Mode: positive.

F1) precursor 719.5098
86.093:7%;177.113:5%;184.073:82%;408.281:6%;514.460:5%;536.445:33%;660.435:47% (C36H64NNaO6P+);661.438:19%;685.357:10%;719.509:100% (C39H73N2NaO6P+ (precursor))
Best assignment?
Composition C39H73N2NaO6P+; not identified further. Likely class: Sphingolipids. Confidence 0.99. Elutes at 503 s.

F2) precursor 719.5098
86.096:51% (C5H12N+);89.059:16%;107.084:18%;146.982:64% (C2H5NaO4P+);159.114:11%;184.073:100%;536.444:87%;537.447:52%;538.451:14%;660.436:28% (C36H64NNaO6P+)
What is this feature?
Composition C39H73N2NaO6P+; not identified further. Likely class: Sphingolipids. Confidence 0.97. Elutes at 503 s.

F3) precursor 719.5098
83.049:8% (C5H7O+);184.073:53%;536.443:40%;537.447:12%;558.485:6%;578.518:6%;660.433:67% (C36H64NNaO6P+);661.438:10%;662.450:7% (C36H66NNaO6P+);719.510:100% (C39H73N2NaO6P+ (precursor))
What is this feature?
[M+Na]+ of SM 34:4;O2, C39H73N2O6P. Confidence 0.92. Elutes at 504 s.

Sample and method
Sample origin: Tunicata
Mass spectrometer: 6545 Q-TOF LC/MS
Study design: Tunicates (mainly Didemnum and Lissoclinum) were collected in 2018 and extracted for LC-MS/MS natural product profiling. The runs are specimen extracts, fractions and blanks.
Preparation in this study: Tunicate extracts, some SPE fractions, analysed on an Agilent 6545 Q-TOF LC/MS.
Method: Agilent 6545 Q-TOF LC/MS
Material: tunicate
Study: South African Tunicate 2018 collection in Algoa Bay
